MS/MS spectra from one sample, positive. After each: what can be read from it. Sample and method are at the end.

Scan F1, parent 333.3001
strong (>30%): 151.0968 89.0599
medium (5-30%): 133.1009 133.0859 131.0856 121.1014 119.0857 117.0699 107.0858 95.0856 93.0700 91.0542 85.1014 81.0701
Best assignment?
Ion C19H41O4+, likely [M+H]+ of C19H40O4; structure open. Class: Organooxygen compounds. Eluted at 11.0 min.
Candidates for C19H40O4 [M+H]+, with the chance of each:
  2-[2-(2-tridecoxyethoxy)ethoxy]ethanol, CCCCCCCCCCCCCOCCOCCOCCO 0.51
  other 0.49
Peak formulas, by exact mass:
  81.0701 = C6H9+
  85.1014 = C6H13+
  91.0542 = C7H7+
  93.0700 = C7H9+
  95.0856 = C7H11+
  107.0858 = C8H11+
  119.0857 = C9H11+
  121.1014 = C9H13+
  133.1009 = C10H13+
  151.0968 = C6H15O4+

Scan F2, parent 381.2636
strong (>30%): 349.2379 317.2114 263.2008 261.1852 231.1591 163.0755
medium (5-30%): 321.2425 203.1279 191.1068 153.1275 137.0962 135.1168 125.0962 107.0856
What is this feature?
The ion is C22H37O5+. Eluted at 10.9 min.
Peak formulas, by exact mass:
  107.0856 = C8H11+
  125.0962 = C8H13O+
  135.1168 = C10H15+
  137.0962 = C9H13O+
  153.1275 = C10H17O+
  163.0755 = C10H11O2+
  191.1068 = C12H15O2+
  203.1279 = C10H19O4+
  231.1591 = C12H23O4+
  261.1852 = C17H25O2+
  263.2008 = C17H27O2+
  317.2114 = C20H29O3+ (loss of C2H8O2)
  321.2425 = C20H33O3+ (loss of C2H4O2)
  349.2379 = C21H33O4+ (loss of CH4O)

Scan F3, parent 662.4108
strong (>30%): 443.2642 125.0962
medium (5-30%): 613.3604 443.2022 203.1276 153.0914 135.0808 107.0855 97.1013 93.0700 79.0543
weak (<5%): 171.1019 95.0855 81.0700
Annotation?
Ion C33H60NO12+, likely [M+NH4]+ of C33H56O12; structure open. Eluted at 10.8 min.
Candidates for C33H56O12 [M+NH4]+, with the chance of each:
  COC(=O)CCCCCCCC(=O)OCC(COC(=O)CCCCCCCC(=O)OC)OC(=O)CCCCCCCC(=O)OC (in silico) 0.17
  other 0.83
Peak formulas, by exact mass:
  79.0543 = C6H7+
  81.0700 = C6H9+
  93.0700 = C7H9+
  95.0855 = C7H11+
  97.1013 = C7H13+
  107.0855 = C8H11+
  125.0962 = C8H13O+
  135.0808 = C9H11O+
  153.0914 = C9H13O2+
  171.1019 = C9H15O3+
  203.1276 = C10H19O4+
  443.2642 = C23H39O8+
  613.3604 = C32H53O11+ (loss of CH7NO)

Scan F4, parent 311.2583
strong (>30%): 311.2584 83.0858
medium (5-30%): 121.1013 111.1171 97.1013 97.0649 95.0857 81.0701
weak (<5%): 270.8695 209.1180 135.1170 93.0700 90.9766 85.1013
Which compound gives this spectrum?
The ion is C19H35O3+. Class: Glycerolipids. Eluted at 13.0 min.
Peak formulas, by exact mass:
  81.0701 = C6H9+
  83.0858 = C6H11+
  85.1013 = C6H13+
  93.0700 = C7H9+
  95.0857 = C7H11+
  97.0649 = C6H9O+
  97.1013 = C7H13+
  111.1171 = C8H15+
  121.1013 = C9H13+
  135.1170 = C10H15+
  311.2584 = C19H35O3+ precursor

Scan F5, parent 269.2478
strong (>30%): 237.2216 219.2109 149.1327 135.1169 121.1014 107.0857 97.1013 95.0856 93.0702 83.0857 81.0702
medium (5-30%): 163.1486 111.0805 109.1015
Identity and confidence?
The ion is C17H33O2+. Class: Fatty Acyls. Eluted at 11.5 min.
Candidates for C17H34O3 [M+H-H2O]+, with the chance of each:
  methyl 7-hydroxyhexadecanoate, CCCCCCCCCC(O)CCCCCC(=O)OC 0.07
  methyl 10-hydroxyhexadecanoate, CCCCCCC(O)CCCCCCCCC(=O)OC 0.07
  methyl 8-hydroxyhexadecanoate, CCCCCCCCC(O)CCCCCCC(=O)OC 0.06
  methyl 6-hydroxyhexadecanoate, CCCCCCCCCCC(O)CCCCC(=O)OC 0.05
  methyl 9-hydroxyhexadecanoate, CCCCCCCC(O)CCCCCCCC(=O)OC 0.03
  other 0.72
Peak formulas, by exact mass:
  81.0702 = C6H9+
  83.0857 = C6H11+
  93.0702 = C7H9+
  95.0856 = C7H11+
  97.1013 = C7H13+
  107.0857 = C8H11+
  109.1015 = C8H13+
  111.0805 = C7H11O+
  121.1014 = C9H13+
  135.1169 = C10H15+
  219.2109 = C16H27+ (loss of CH6O2)
  237.2216 = C16H29O+ (loss of CH4O)

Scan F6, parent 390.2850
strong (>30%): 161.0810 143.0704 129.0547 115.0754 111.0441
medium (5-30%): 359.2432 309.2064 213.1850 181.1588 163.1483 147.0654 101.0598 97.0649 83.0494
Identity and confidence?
The ion is C20H40NO6+. Class: Fatty Acyls. Eluted at 10.7 min.
Peak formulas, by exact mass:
  83.0494 = C5H7O+
  97.0649 = C6H9O+
  101.0598 = C5H9O2+
  111.0441 = C6H7O2+
  115.0754 = C6H11O2+
  129.0547 = C6H9O3+
  143.0704 = C7H11O3+
  147.0654 = C6H11O4+
  161.0810 = C7H13O4+
  163.1483 = C12H19+
  181.1588 = C12H21O+
  213.1850 = C13H25O2+
  309.2064 = C18H29O4+ (loss of C2H11NO2)
  359.2432 = C19H35O6+ (loss of CH5N)

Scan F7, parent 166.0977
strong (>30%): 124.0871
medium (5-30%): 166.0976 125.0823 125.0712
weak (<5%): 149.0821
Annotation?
Ion C8H12N3O+, likely [M+H]+ of C8H11N3O; structure open. Class: Organonitrogen compounds. Eluted at 12.0 min.
Candidates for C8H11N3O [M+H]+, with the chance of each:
  N-(2,5-dimethylpyrimidin-4-yl)acetamide, CC(=O)Nc1nc(C)ncc1C (in silico) 0.08
  N-(2,6-dimethylpyrimidin-4-yl)acetamide, CC(=O)Nc1cc(C)nc(C)n1 (in silico) 0.06
  N-(4,6-dimethylpyrimidin-2-yl)acetamide, CC(=O)Nc1nc(C)cc(C)n1 0.06
  other 0.80
Peak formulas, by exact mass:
  124.0871 = C6H10N3+ (loss of C2H2O)
  125.0712 = C6H9N2O+ (loss of C2H3N)
  166.0976 = C8H12N3O+ precursor

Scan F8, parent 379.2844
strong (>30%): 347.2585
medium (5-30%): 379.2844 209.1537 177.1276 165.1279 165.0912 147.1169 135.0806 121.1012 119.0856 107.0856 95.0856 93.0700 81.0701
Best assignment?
The ion is C23H39O4+. Eluted at 10.8 min.
Peak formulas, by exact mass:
  81.0701 = C6H9+
  93.0700 = C7H9+
  95.0856 = C7H11+
  107.0856 = C8H11+
  119.0856 = C9H11+
  121.1012 = C9H13+
  135.0806 = C9H11O+
  147.1169 = C11H15+
  165.0912 = C10H13O2+
  165.1279 = C11H17O+
  177.1276 = C12H17O+
  209.1537 = C13H21O2+
  347.2585 = C22H35O3+ (loss of CH4O)
  379.2844 = C23H39O4+ precursor

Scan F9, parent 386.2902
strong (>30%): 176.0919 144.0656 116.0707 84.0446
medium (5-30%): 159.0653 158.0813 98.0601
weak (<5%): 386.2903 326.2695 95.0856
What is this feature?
Level 3: related to the [M+H]+ ion of aminoadipic-acid-C14:0, CCCCCCCCCCCCCC(=O)NC(CCCC(=O)O)C(=O)O, with +CH2 (+14.0157 Da). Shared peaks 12, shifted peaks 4. Formula C21H39NO5, [M+H]+. Likely change: one more CH2 (methylated form or homolog). Eluted at 10.8 min.
Peak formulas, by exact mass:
  84.0446 = C4H6NO+
  95.0856 = C7H11+
  98.0601 = C5H8NO+
  116.0707 = C5H10NO2+
  144.0656 = C6H10NO3+
  158.0813 = C7H12NO3+
  159.0653 = C7H11O4+
  176.0919 = C7H14NO4+
  326.2695 = C19H36NO3+ (loss of C2H4O2)
  386.2903 = C21H40NO5+ precursor

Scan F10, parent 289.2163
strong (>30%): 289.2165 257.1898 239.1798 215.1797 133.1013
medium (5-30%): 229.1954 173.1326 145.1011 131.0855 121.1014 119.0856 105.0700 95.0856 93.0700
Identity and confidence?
The ion is C19H29O2+. Eluted at 11.0 min.
Peak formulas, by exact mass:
  93.0700 = C7H9+
  95.0856 = C7H11+
  105.0700 = C8H9+
  119.0856 = C9H11+
  121.1014 = C9H13+
  131.0855 = C10H11+
  133.1013 = C10H13+
  145.1011 = C11H13+
  173.1326 = C13H17+
  215.1797 = C16H23+ (loss of C3H6O2)
  229.1954 = C17H25+ (loss of C2H4O2)
  239.1798 = C18H23+ (loss of CH6O2)
  257.1898 = C18H25O+ (loss of CH4O)
  289.2165 = C19H29O2+ precursor

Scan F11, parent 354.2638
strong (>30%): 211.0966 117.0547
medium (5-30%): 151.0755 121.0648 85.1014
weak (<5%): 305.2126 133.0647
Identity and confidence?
The ion is C20H36NO4+. Eluted at 10.9 min.
Peak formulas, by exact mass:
  85.1014 = C6H13+
  117.0547 = C5H9O3+
  121.0648 = C8H9O+
  151.0755 = C9H11O2+
  211.0966 = C11H15O4+

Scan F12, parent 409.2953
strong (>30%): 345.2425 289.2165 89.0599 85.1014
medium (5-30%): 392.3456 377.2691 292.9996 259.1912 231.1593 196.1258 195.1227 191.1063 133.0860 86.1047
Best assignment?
Ion C24H41O5+, likely [M+H]+ of C24H40O5; structure open. Eluted at 11.2 min.
Peak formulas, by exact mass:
  85.1014 = C6H13+
  191.1063 = C12H15O2+
  195.1227 = C8H19O5+
  196.1258 = C15H16+•
  231.1593 = C12H23O4+
  259.1912 = C14H27O4+
  289.2165 = C19H29O2+
  345.2425 = C22H33O3+ (loss of C2H8O2)
  377.2691 = C23H37O4+ (loss of CH4O)

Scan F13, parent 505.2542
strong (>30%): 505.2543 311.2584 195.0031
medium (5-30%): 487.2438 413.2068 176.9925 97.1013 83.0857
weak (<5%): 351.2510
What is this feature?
[M+Na]+ of LPG 16:1, C22H43O9P. Eluted at 13.0 min.
Peak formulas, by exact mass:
  83.0857 = C6H11+
  97.1013 = C7H13+
  176.9925 = C3H7NaO5P+
  195.0031 = C3H9NaO6P+
  311.2584 = C19H35O3+
  413.2068 = C19H35NaO6P+ (loss of C3H8O3)
  487.2438 = C22H41NaO8P+ (loss of H2O)
  505.2543 = C22H43NaO9P+ precursor

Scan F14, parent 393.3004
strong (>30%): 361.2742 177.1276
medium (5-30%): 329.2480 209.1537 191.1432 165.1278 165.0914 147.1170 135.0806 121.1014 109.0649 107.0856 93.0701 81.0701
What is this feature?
The ion is C24H41O4+. Eluted at 11.3 min.
Peak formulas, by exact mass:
  81.0701 = C6H9+
  93.0701 = C7H9+
  107.0856 = C8H11+
  109.0649 = C7H9O+
  121.1014 = C9H13+
  135.0806 = C9H11O+
  147.1170 = C11H15+
  165.0914 = C10H13O2+
  165.1278 = C11H17O+
  177.1276 = C12H17O+
  191.1432 = C13H19O+
  209.1537 = C13H21O2+
  329.2480 = C22H33O2+ (loss of C2H8O2)
  361.2742 = C23H37O3+ (loss of CH4O)

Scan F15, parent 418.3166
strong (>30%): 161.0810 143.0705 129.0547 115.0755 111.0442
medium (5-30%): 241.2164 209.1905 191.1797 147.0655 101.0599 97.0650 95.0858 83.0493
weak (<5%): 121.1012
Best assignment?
Ion C22H44NO6+, likely [M+NH4]+ of C22H40O6; structure open. Class: Fatty Acyls. Eluted at 11.0 min.
Peak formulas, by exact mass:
  83.0493 = C5H7O+
  95.0858 = C7H11+
  97.0650 = C6H9O+
  101.0599 = C5H9O2+
  111.0442 = C6H7O2+
  115.0755 = C6H11O2+
  121.1012 = C9H13+
  129.0547 = C6H9O3+
  143.0705 = C7H11O3+
  147.0655 = C6H11O4+
  161.0810 = C7H13O4+
  191.1797 = C14H23+
  209.1905 = C14H25O+
  241.2164 = C15H29O2+

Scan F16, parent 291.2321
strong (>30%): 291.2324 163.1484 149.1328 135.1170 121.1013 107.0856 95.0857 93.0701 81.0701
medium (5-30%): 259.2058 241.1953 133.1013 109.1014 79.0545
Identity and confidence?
The ion is C19H31O2+. Class: Fatty Acyls. Eluted at 11.1 min.
Peak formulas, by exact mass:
  79.0545 = C6H7+
  81.0701 = C6H9+
  93.0701 = C7H9+
  95.0857 = C7H11+
  107.0856 = C8H11+
  109.1014 = C8H13+
  121.1013 = C9H13+
  133.1013 = C10H13+
  135.1170 = C10H15+
  149.1328 = C11H17+
  163.1484 = C12H19+
  241.1953 = C18H25+ (loss of CH6O2)
  259.2058 = C18H27O+ (loss of CH4O)
  291.2324 = C19H31O2+ precursor

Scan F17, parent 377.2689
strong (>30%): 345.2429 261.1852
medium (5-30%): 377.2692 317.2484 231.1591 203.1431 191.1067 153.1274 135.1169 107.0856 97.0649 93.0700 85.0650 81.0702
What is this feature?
The ion is C23H37O4+. Eluted at 11.2 min.
Peak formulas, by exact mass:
  81.0702 = C6H9+
  85.0650 = C5H9O+
  93.0700 = C7H9+
  97.0649 = C6H9O+
  107.0856 = C8H11+
  135.1169 = C10H15+
  153.1274 = C10H17O+
  191.1067 = C12H15O2+
  203.1431 = C14H19O+
  231.1591 = C12H23O4+
  261.1852 = C17H25O2+
  317.2484 = C21H33O2+ (loss of C2H4O2)
  345.2429 = C22H33O3+ (loss of CH4O)
  377.2692 = C23H37O4+ precursor

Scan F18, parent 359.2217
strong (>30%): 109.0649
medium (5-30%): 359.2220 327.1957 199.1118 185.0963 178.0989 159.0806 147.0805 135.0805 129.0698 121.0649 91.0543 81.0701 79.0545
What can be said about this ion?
The ion is C22H31O4+. Eluted at 10.7 min.
Peak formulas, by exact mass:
  79.0545 = C6H7+
  81.0701 = C6H9+
  91.0543 = C7H7+
  109.0649 = C7H9O+
  121.0649 = C8H9O+
  129.0698 = C10H9+
  135.0805 = C9H11O+
  147.0805 = C10H11O+
  159.0806 = C11H11O+
  185.0963 = C13H13O+
  199.1118 = C14H15O+
  327.1957 = C21H27O3+ (loss of CH4O)
  359.2220 = C22H31O4+ precursor

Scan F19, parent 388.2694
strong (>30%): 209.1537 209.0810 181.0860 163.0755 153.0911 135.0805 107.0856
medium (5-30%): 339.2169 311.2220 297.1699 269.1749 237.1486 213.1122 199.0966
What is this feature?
Ion C20H38NO6+, likely [M+NH4]+ of C20H34O6; structure open. Eluted at 10.8 min.
Peak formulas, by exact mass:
  107.0856 = C8H11+
  135.0805 = C9H11O+
  153.0911 = C9H13O2+
  163.0755 = C10H11O2+
  181.0860 = C10H13O3+
  199.0966 = C10H15O4+
  209.0810 = C11H13O4+
  209.1537 = C13H21O2+
  213.1122 = C11H17O4+
  269.1749 = C15H25O4+
  311.2220 = C18H31O4+ (loss of C2H7NO2)
  339.2169 = C19H31O5+ (loss of CH7NO)

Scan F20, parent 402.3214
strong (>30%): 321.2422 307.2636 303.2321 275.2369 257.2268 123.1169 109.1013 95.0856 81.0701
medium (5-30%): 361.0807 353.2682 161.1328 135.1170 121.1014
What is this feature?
Ion C22H44NO5+, likely [M+NH4]+ of C22H40O5; structure open. Eluted at 10.9 min.
Peak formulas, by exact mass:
  81.0701 = C6H9+
  95.0856 = C7H11+
  109.1013 = C8H13+
  121.1014 = C9H13+
  123.1169 = C9H15+
  135.1170 = C10H15+
  161.1328 = C12H17+
  257.2268 = C19H29+
  275.2369 = C19H31O+
  303.2321 = C20H31O2+ (loss of C2H13NO3)
  307.2636 = C20H35O2+ (loss of C2H9NO3)
  321.2422 = C20H33O3+ (loss of C2H11NO2)
  353.2682 = C21H37O4+ (loss of CH7NO)

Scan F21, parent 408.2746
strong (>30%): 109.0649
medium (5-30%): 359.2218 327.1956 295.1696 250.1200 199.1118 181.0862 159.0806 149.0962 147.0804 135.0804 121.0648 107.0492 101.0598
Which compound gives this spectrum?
Ion formula probably C23H38NO5+. Eluted at 10.8 min.
Peak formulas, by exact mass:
  101.0598 = C5H9O2+
  107.0492 = C7H7O+
  109.0649 = C7H9O+
  121.0648 = C8H9O+
  135.0804 = C9H11O+
  147.0804 = C10H11O+
  149.0962 = C10H13O+
  159.0806 = C11H11O+
  181.0862 = C10H13O3+
  199.1118 = C14H15O+
  250.1200 = C14H18O4+•
  295.1696 = C20H23O2+
  327.1956 = C21H27O3+ (loss of C2H11NO2)
  359.2218 = C22H31O4+ (loss of CH7NO)

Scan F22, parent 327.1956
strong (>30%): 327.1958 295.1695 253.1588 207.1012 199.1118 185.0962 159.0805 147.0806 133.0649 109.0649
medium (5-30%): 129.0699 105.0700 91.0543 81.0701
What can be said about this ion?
The ion is C21H27O3+. Eluted at 10.7 min.
Peak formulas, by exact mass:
  81.0701 = C6H9+
  91.0543 = C7H7+
  105.0700 = C8H9+
  109.0649 = C7H9O+
  129.0699 = C10H9+
  133.0649 = C9H9O+
  147.0806 = C10H11O+
  159.0805 = C11H11O+
  185.0962 = C13H13O+
  199.1118 = C14H15O+
  207.1012 = C12H15O3+
  253.1588 = C18H21O+ (loss of C3H6O2)
  295.1695 = C20H23O2+ (loss of CH4O)
  327.1958 = C21H27O3+ precursor

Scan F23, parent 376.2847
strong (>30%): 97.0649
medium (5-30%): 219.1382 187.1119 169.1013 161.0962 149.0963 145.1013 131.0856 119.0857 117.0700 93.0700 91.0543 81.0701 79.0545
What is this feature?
The ion is C23H38NO3+. Eluted at 10.7 min.
Peak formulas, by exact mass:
  79.0545 = C6H7+
  81.0701 = C6H9+
  91.0543 = C7H7+
  93.0700 = C7H9+
  97.0649 = C6H9O+
  117.0700 = C9H9+
  119.0857 = C9H11+
  131.0856 = C10H11+
  145.1013 = C11H13+
  149.0963 = C10H13O+
  161.0962 = C11H13O+
  169.1013 = C13H13+
  187.1119 = C13H15O+
  219.1382 = C14H19O2+

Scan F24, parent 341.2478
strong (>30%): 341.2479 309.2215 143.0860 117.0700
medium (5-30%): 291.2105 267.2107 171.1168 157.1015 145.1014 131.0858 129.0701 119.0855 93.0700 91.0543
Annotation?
The ion is C23H33O2+. Eluted at 11.1 min.
Peak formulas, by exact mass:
  91.0543 = C7H7+
  93.0700 = C7H9+
  117.0700 = C9H9+
  119.0855 = C9H11+
  129.0701 = C10H9+
  131.0858 = C10H11+
  143.0860 = C11H11+
  145.1014 = C11H13+
  157.1015 = C12H13+
  171.1168 = C13H15+
  267.2107 = C20H27+ (loss of C3H6O2)
  291.2105 = C22H27+ (loss of CH6O2)
  309.2215 = C22H29O+ (loss of CH4O)
  341.2479 = C23H33O2+ precursor

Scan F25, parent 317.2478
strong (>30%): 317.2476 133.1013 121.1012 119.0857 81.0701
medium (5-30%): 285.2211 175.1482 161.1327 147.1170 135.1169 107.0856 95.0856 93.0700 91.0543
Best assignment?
Level 3: related to FA 20:5 ethyl ester, with -CH2 (-14.0157 Da). 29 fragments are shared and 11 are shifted. Likely C21H32O2, observed as [M+H]+. Probably one CH2 fewer (demethylated form or lower homolog); the site is not known. Eluted at 11.2 min.
Peak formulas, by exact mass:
  81.0701 = C6H9+
  91.0543 = C7H7+
  93.0700 = C7H9+
  95.0856 = C7H11+
  107.0856 = C8H11+
  119.0857 = C9H11+
  121.1012 = C9H13+
  133.1013 = C10H13+
  135.1169 = C10H15+
  147.1170 = C11H15+
  161.1327 = C12H17+
  175.1482 = C13H19+
  285.2211 = C20H29O+ (loss of CH4O)
  317.2476 = C21H33O2+ precursor

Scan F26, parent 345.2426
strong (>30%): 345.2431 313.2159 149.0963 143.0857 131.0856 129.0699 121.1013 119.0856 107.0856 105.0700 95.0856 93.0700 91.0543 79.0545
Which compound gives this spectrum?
The ion is C22H33O3+. Eluted at 10.8 min.
Peak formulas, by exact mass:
  79.0545 = C6H7+
  91.0543 = C7H7+
  93.0700 = C7H9+
  95.0856 = C7H11+
  105.0700 = C8H9+
  107.0856 = C8H11+
  119.0856 = C9H11+
  121.1013 = C9H13+
  129.0699 = C10H9+
  131.0856 = C10H11+
  143.0857 = C11H11+
  149.0963 = C10H13O+
  313.2159 = C21H29O2+ (loss of CH4O)
  345.2431 = C22H33O3+ precursor

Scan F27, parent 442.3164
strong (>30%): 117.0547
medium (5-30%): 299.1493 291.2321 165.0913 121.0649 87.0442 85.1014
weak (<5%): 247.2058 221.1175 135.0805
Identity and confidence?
Ion C24H44NO6+, likely [M+NH4]+ of C24H40O6; structure open. Class: Phenol ethers. Eluted at 10.8 min.
Candidates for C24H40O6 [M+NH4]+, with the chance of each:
  CCCCCCCCCc1ccc(OCCOCCOCCOCC(=O)OC)cc1 0.43
  CCCCCCC(C)(C)c1ccc(OCCOCCOCCOCC(=O)OC)cc1 (in silico) 0.04
  other 0.53
Peak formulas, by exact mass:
  85.1014 = C6H13+
  87.0442 = C4H7O2+
  117.0547 = C5H9O3+
  121.0649 = C8H9O+
  165.0913 = C10H13O2+
  291.2321 = C19H31O2+
  299.1493 = C15H23O6+

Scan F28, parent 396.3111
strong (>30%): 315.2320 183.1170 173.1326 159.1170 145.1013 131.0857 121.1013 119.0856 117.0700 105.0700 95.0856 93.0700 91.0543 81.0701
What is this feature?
The ion is C23H42NO4+. Eluted at 10.9 min.
Peak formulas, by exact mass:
  81.0701 = C6H9+
  91.0543 = C7H7+
  93.0700 = C7H9+
  95.0856 = C7H11+
  105.0700 = C8H9+
  117.0700 = C9H9+
  119.0856 = C9H11+
  121.1013 = C9H13+
  131.0857 = C10H11+
  145.1013 = C11H13+
  159.1170 = C12H15+
  173.1326 = C13H17+
  183.1170 = C14H15+
  315.2320 = C21H31O2+ (loss of C2H11NO2)

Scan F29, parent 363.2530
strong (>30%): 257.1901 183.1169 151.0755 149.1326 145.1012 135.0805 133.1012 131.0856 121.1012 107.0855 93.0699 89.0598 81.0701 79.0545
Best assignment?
Ion C22H35O4+, likely [M+H]+ of C22H34O4; structure open. Eluted at 10.7 min.
Peak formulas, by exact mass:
  79.0545 = C6H7+
  81.0701 = C6H9+
  93.0699 = C7H9+
  107.0855 = C8H11+
  121.1012 = C9H13+
  131.0856 = C10H11+
  133.1012 = C10H13+
  135.0805 = C9H11O+
  145.1012 = C11H13+
  149.1326 = C11H17+
  151.0755 = C9H11O2+
  183.1169 = C14H15+
  257.1901 = C18H25O+

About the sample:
Source given for the study: Ocean Environmental Samples
MS platform: Q Exactive
Study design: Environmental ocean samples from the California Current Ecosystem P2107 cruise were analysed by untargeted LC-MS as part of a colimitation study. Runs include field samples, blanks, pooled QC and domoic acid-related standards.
Method: Q Exactive
Title: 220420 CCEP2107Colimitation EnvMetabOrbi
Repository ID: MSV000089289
